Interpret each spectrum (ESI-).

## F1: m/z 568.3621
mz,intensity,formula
78.959,47,O3P-
91.976,2,
152.997,4,
168.044,3,
184.951,2,
283.264,51,C18H35O2-
283.296,3,
284.268,100,
501.761,2,
508.340,7,
509.267,2,
509.344,77,
Annotation: Level 3: LPC 18:0 | C26H54NO7P | [M+HCOO]-. Eluted at 542 s. CE 53.

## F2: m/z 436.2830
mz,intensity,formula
62.964,3,
65.927,2,
78.959,100,O3P-
91.976,4,
137.002,2,
140.013,5,C2H7NO4P-
146.131,2,
187.911,2,
240.243,5,
254.713,2,
357.267,2,
Annotation: Ion C21H43NO6P-, likely [M-H]- of C21H44NO6P; structure open. Confidence 0.98. Eluted at 476 s. CE 53.

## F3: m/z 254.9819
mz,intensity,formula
59.014,20,C2H3O2-
59.987,11,
61.887,13,
71.014,26,C3H3O2-
87.009,100,C3H3O3-
95.992,14,
115.005,63,
175.025,64,C6H7O6-
Annotation: Ion C6H7O9S-, likely [M-H]- of C6H8O9S; structure open. Confidence 0.97. Eluted at 290 s. CE 53.
Chance of each structure for C6H8O9S [M-H]-: ascorbic acid 2-sulfate, O=C1OC(C(O)CO)C(O)=C1OS(=O)(=O)O 0.43; Ascorbic acid 3-sulfate, O=C1OC(C(O)CO)C(OS(=O)(=O)O)=C1O 0.20; other 0.37

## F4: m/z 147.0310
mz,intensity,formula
50.051,11,
57.034,52,C3H5O-
58.959,17,
59.014,15,C2H3O2-
85.030,62,C4H5O2-
87.009,100,C3H3O3-
87.926,48,
102.950,47,
103.922,13,
123.948,17,
129.020,17,C5H5O4-
139.882,16,
147.031,41,C5H7O5- (precursor)
Annotation: Composition C5H7O5-; not identified further. Confidence 0.92. Eluted at 763 s. CE 53.

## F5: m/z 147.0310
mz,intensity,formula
57.034,51,C3H5O-
85.030,48,C4H5O2-
87.009,100,C3H3O3-
129.021,58,
131.946,40,
141.179,39,
147.031,44,C5H7O5- (precursor)
Annotation: Composition C5H7O5-; not identified further. Confidence 0.92. Eluted at 419 s. CE 53.

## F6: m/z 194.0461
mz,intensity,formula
65.040,3,
74.025,28,C2H4NO2-
79.958,59,
80.966,8,HO3S-
91.975,3,
93.035,100,C6H5O-
100.005,37,C3H2NO3-
106.982,6,C2H3O3S-
112.978,3,
114.057,4,C5H8NO2-
118.032,3,
128.073,3,
150.057,23,
194.049,40,C6H12NO4S- (precursor)
Annotation: Composition C6H12NO4S-; not identified further. Confidence 0.92. Eluted at 209 s. CE 53.

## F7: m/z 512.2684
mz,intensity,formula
74.942,5,
79.958,100,
80.966,8,HO3S-
106.982,10,C2H3O3S-
124.009,6,C2H6NO3S-
128.859,6,
Annotation: Ion C26H42NO7S-, likely [M-H]- of C26H43NO7S; structure open. Class: Steroids and steroid derivatives. Confidence 0.99. Eluted at 356 s. CE 53.
Chance of each structure for C26H43NO7S [M-H]-: CC(C=CC(=O)NCCS(=O)(=O)O)C1CCC2C3C(O)C(O)C4CC(O)CCC4(C)C3CCC12C 0.09; CC(CCC(=O)NCCS(=O)(=O)O)C1CCC2C3C(O)C=C4CC(O)CCC4(C)C3CC(O)C12C (in silico) 0.04; other 0.87

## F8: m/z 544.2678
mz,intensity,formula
74.036,2,
78.959,100,O3P-
91.970,2,
91.976,10,
96.971,3,
152.997,20,C3H6O5P-
222.848,2,
333.918,2,
453.830,2,
544.268,11,C26H43NO9P- (precursor)
Annotation: Ion C26H43NO9P-, likely [M-H]- of C26H44NO9P; structure open. Confidence 0.95. Eluted at 499 s. CE 53.

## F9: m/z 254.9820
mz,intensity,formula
52.995,3,
59.014,26,C2H3O2-
71.010,4,
71.014,21,C3H3O2-
72.993,5,C2HO3-
82.970,4,
87.009,100,C3H3O3-
88.013,4,
89.014,8,
115.005,36,
117.010,5,
155.923,4,
175.026,58,C6H7O6-
177.031,17,
Annotation: Ion C6H7O9S-, likely [M-H]- of C6H8O9S; structure open. Confidence 0.95. Eluted at 313 s. CE 53.
Chance of each structure for C6H8O9S [M-H]-: ascorbic acid 2-sulfate, O=C1OC(C(O)CO)C(O)=C1OS(=O)(=O)O 0.43; Ascorbic acid 3-sulfate, O=C1OC(C(O)CO)C(OS(=O)(=O)O)=C1O 0.20; other 0.37

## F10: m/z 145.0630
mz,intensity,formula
58.030,25,C2H4NO-
74.025,19,C2H4NO2-
82.031,10,C4H4NO-
84.046,34,C4H6NO-
101.073,23,C4H9N2O-
109.042,34,
125.037,11,
127.053,86,C5H7N2O2-
128.036,31,C5H6NO3-
145.063,100,C5H9N2O3- (precursor)
Annotation: Ion C5H9N2O3-, likely [M-H]- of C5H10N2O3; structure open. Confidence 0.91. Eluted at 736 s. CE 53.
Chance of each structure for C5H10N2O3 [M-H]-: Glutamine, NC(=O)CCC(N)C(=O)O 0.16; Ala-gly, CC(N)C(=O)NCC(=O)O 0.05; other 0.79

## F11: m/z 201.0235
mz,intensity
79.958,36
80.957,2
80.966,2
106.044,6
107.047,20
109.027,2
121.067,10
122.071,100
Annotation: Unknown. Eluted at 59 s. CE 53.

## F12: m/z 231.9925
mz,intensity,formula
57.943,10,
91.020,21,
107.039,47,
108.047,100,C6H6NO-
152.037,38,C7H6NO3-
176.029,11,
Annotation: Ion C7H6NO6S-, likely [M-H]- of C7H7NO6S; structure open. Confidence 0.97. Eluted at 284 s. CE 53.
Chance of each structure for C7H7NO6S [M-H]-: Nc1cc(C(=O)O)ccc1OS(=O)(=O)O (in silico) 0.06; 3-amino-2-hydroxy-5-sulfobenzoic acid, Nc1cc(S(=O)(=O)O)cc(C(=O)O)c1O 0.06; Nc1ccc(C(=O)O)cc1OS(=O)(=O)O (in silico) 0.06; other 0.82

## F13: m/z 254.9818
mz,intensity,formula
59.014,15,C2H3O2-
71.014,31,C3H3O2-
87.009,100,C3H3O3-
91.975,32,
115.005,55,C4H3O4-
141.947,10,
175.025,69,C6H7O6-
254.982,37,C6H7O9S- (precursor)
Annotation: Ion C6H7O9S-, likely [M-H]- of C6H8O9S; structure open. Confidence 0.97. Eluted at 284 s. CE 53.
Chance of each structure for C6H8O9S [M-H]-: ascorbic acid 2-sulfate, O=C1OC(C(O)CO)C(O)=C1OS(=O)(=O)O 0.43; Ascorbic acid 3-sulfate, O=C1OC(C(O)CO)C(OS(=O)(=O)O)=C1O 0.20; other 0.37

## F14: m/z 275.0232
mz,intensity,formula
59.014,86,C2H3O2-
79.958,80,
108.023,23,C6H4O2-•
135.047,45,
195.068,65,C10H11O4-
213.871,12,
218.841,12,
275.024,100,C10H11O7S- (precursor)
Annotation: Composition C10H11O7S-; not identified further. Class: Phenylpropanoic acids. Confidence 1.00. Eluted at 232 s. CE 53.

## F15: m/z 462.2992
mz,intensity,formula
62.964,2,
78.959,100,O3P-
122.003,1,
137.003,1,
140.013,7,C2H7NO4P-
152.997,1,
196.039,3,
265.254,1,
267.270,7,C18H35O-
Annotation: Ion C23H45NO6P-, likely [M-H]- of C23H46NO6P; structure open. Class: Glycerophospholipids. Confidence 0.96. Eluted at 472 s. CE 53.

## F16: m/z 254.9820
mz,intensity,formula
59.014,20,C2H3O2-
68.083,4,
71.014,17,C3H3O2-
87.009,100,C3H3O3-
89.014,10,
91.974,5,
115.005,46,
117.010,4,
163.982,5,
175.026,53,C6H7O6-
177.030,12,
Annotation: Ion C6H7O9S-, likely [M-H]- of C6H8O9S; structure open. Confidence 0.97. Eluted at 294 s. CE 53.
Chance of each structure for C6H8O9S [M-H]-: ascorbic acid 2-sulfate, O=C1OC(C(O)CO)C(O)=C1OS(=O)(=O)O 0.43; Ascorbic acid 3-sulfate, O=C1OC(C(O)CO)C(OS(=O)(=O)O)=C1O 0.20; other 0.37

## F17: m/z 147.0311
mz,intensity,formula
57.034,55,C3H5O-
59.014,12,C2H3O2-
60.090,9,
61.988,13,
69.902,10,
82.987,9,
85.030,83,C4H5O2-
87.010,100,C3H3O3-
101.026,16,C4H5O3-
103.041,22,C4H7O3-
129.021,60,
147.031,85,C5H7O5- (precursor)
Annotation: Composition C5H7O5-; not identified further. Confidence 0.92. Eluted at 393 s. CE 53.

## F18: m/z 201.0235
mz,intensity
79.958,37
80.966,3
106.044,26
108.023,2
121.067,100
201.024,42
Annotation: Unassigned. Eluted at 58 s. CE 53.

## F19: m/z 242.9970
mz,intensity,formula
72.993,4,C2HO3-
79.958,7,
91.056,2,
93.035,5,C6H5O-
96.961,100,HO4S-
101.040,2,
106.043,5,
119.052,75,C8H7O-
121.058,5,
121.067,9,
147.046,9,C9H7O2-
163.041,15,C9H7O3-
165.045,3,
165.057,13,
Annotation: Ion C9H7O6S-, likely [M-H]- of C9H8O6S; structure open. Confidence 0.94. Eluted at 174 s. CE 53.
Chance of each structure for C9H8O6S [M-H]-: sulfo (E)-3-(2-hydroxyphenyl)prop-2-enoate, O=C(C=Cc1ccccc1O)OS(=O)(=O)O 0.18; 3-phenyl-2-sulfooxyprop-2-enoic acid, O=C(O)C(=Cc1ccccc1)OS(=O)(=O)O 0.10; sulfo (E)-3-(4-hydroxyphenyl)prop-2-enoate, O=C(C=Cc1ccc(O)cc1)OS(=O)(=O)O (in silico) 0.06; 3-Hydroxycinnamate sulfate, O=C(O)C=Cc1cccc(OS(=O)(=O)O)c1 0.04; 3-(2-sulfooxyphenyl)prop-2-enoic acid, O=C(O)C=Cc1ccccc1OS(=O)(=O)O 0.03; other 0.59

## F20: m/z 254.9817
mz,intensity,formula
59.014,34,C2H3O2-
71.014,31,C3H3O2-
87.009,100,C3H3O3-
91.974,22,
115.005,54,C4H3O4-
136.889,17,
175.025,87,C6H7O6-
254.982,44,C6H7O9S- (precursor)
Annotation: Ion C6H7O9S-, likely [M-H]- of C6H8O9S; structure open. Confidence 0.97. Eluted at 329 s. CE 53.
Chance of each structure for C6H8O9S [M-H]-: ascorbic acid 2-sulfate, O=C1OC(C(O)CO)C(O)=C1OS(=O)(=O)O 0.43; Ascorbic acid 3-sulfate, O=C1OC(C(O)CO)C(OS(=O)(=O)O)=C1O 0.20; other 0.37

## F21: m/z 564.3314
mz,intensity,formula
78.959,72,O3P-
91.975,6,
147.091,2,
152.997,4,
209.818,2,
212.210,2,
242.082,2,
279.233,46,C18H31O2-
280.236,84,
280.268,4,
466.232,2,
504.310,7,C25H47NO7P-
505.313,100,
Annotation: Fragments are those of a lysophosphatidylcholine. Mass fits LPC 18:2, C26H50NO7P, as [M+HCOO]-. Eluted at 545 s. CE 53.

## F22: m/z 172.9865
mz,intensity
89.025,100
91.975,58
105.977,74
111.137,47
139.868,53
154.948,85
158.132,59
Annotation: Unknown. Eluted at 649 s. CE 53.

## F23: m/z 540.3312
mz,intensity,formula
78.959,54,O3P-
82.017,2,
91.975,4,
122.154,2,
168.044,3,
173.922,1,
255.233,67,C16H31O2-
256.237,100,
256.264,3,
451.880,2,
472.804,2,
480.309,7,
481.313,79,
Annotation: Fragments are those of a lysophosphatidylcholine. Mass fits LPC 16:0, C24H50NO7P, as [M+HCOO]-. Eluted at 545 s. CE 53.

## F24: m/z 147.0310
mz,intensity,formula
57.034,45,C3H5O-
59.014,23,C2H3O2-
85.030,83,C4H5O2-
87.009,100,C3H3O3-
103.041,16,C4H7O3-
129.021,20,C5H5O4-
147.031,67,C5H7O5- (precursor)
Annotation: Composition C5H7O5-; not identified further. Confidence 0.92. Eluted at 616 s. CE 53.

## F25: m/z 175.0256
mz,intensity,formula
57.034,4,
59.014,4,C2H3O2-
69.035,12,C4H5O-
87.009,100,C3H3O3-
113.026,6,
157.016,6,
Annotation: Composition C6H7O6-; not identified further. Confidence 0.90. Eluted at 359 s. CE 53.

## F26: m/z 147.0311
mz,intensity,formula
57.034,25,C3H5O-
80.017,14,
82.919,16,
85.030,50,C4H5O2-
87.009,100,C3H3O3-
91.976,25,
129.020,48,C5H5O4-
147.031,63,C5H7O5- (precursor)
Annotation: Composition C5H7O5-; not identified further. Confidence 0.92. Eluted at 443 s. CE 53.

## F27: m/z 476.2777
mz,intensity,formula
52.922,4,
53.026,3,
56.078,3,
78.959,66,O3P-
91.976,9,
92.070,4,
100.016,3,
140.013,6,C2H7NO4P-
214.050,4,C5H13NO6P-
254.752,3,
279.233,75,C18H31O2-
329.986,4,
471.409,4,
476.278,100,C23H43NO7P- (precursor)
Annotation: lysophosphatidylethanolamine; LPE 18:2; C23H44NO7P; [M-H]-. Eluted at 476 s. CE 53.

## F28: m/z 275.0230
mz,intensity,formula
59.014,85,C2H3O2-
60.017,13,
68.037,7,
79.958,100,
94.999,9,CH3O5-
108.023,11,C6H4O2-•
109.026,15,
135.046,18,C8H7O2-
136.049,55,
152.081,13,
196.070,70,
229.018,8,C9H9O5S-
Annotation: Composition C10H11O7S-; not identified further. Confidence 0.99. Eluted at 216 s. CE 53.

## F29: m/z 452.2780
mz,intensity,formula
62.964,3,
78.959,100,O3P-
91.973,4,
91.978,3,
106.920,2,
140.013,6,C2H7NO4P-
196.039,5,C5H11NO5P-
255.233,16,C16H31O2-
256.237,54,
320.232,2,
341.050,3,
348.726,3,
Annotation: Fragments are those of a lysophosphatidylethanolamine. Mass fits LPE 16:0, C21H44NO7P, as [M-H]-. Eluted at 483 s. CE 53.

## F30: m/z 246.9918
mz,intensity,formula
79.958,8,
84.987,6,
91.975,8,
96.961,17,HO4S-
101.006,7,C4H5OS-
108.023,97,C6H4O2-•
115.022,9,C5H7OS-
123.047,14,
145.032,7,
152.013,100,C7H4O4-•
167.036,77,C8H7O4-
187.044,6,
219.769,6,
246.991,31,C8H7O7S- (precursor)
Annotation: Ion C8H7O7S-, likely [M-H]- of C8H8O7S; structure open. Class: Benzene and substituted derivatives. Confidence 0.98. Eluted at 221 s. CE 53.
Chance of each structure for C8H8O7S [M-H]-: vanillic acid sulfateacid lactone, COc1cc(C(=O)O)ccc1OS(=O)(=O)O 0.19; 4-methoxy-3-(sulfooxy)benzoic acid, COc1ccc(C(=O)O)cc1OS(=O)(=O)O 0.16; other 0.65

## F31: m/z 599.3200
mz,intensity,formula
53.979,1,
78.959,100,O3P-
96.970,8,H2O4P-
147.840,1,
152.997,17,C3H6O5P-
181.961,2,
223.002,3,
240.792,2,
241.013,5,C6H10O8P-
283.264,26,
450.016,2,
599.321,49,C27H52O12P- (precursor)
Annotation: Lipid: LPI 18:0 (C27H53O12P, [M-H]-). Eluted at 476 s. CE 53.

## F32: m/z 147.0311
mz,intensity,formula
57.034,84,C3H5O-
85.030,100,C4H5O2-
87.009,94,C3H3O3-
91.973,17,
101.026,37,C4H5O3-
103.041,26,C4H7O3-
129.021,99,C5H5O4-
147.031,95,C5H7O5- (precursor)
Annotation: Composition C5H7O5-; not identified further. Confidence 0.92. Eluted at 346 s. CE 53.

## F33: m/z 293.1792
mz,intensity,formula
79.958,20,
91.975,2,
95.953,5,
96.961,100,HO4S-
97.960,4,
Annotation: Ion C14H29O4S-, likely [M-H]- of C14H30O4S; structure open. Class: Organic sulfuric acids and derivatives. Confidence 0.98. Eluted at 52 s. CE 53.
Chance of each structure for C14H30O4S [M-H]-: Myristyl sulfate, CCCCCCCCCCCCCCOS(=O)(=O)O 0.30; sodium-tetradecyl-sulfate, CCCCC(CC)CCC(CC(C)C)OS(=O)(=O)O 0.14; other 0.56

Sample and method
Source: Rattus norvegicus
MS platform: Thermo Q Exactive Orbitrap
Preparation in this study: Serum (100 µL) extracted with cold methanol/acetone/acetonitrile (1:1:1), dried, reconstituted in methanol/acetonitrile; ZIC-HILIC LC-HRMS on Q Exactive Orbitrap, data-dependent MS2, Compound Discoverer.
Run details: treatment: fluoxetine; time: 3 weeks treatment; health: control (group housed); dose: 15 mg/kg/day; material: serum
Study: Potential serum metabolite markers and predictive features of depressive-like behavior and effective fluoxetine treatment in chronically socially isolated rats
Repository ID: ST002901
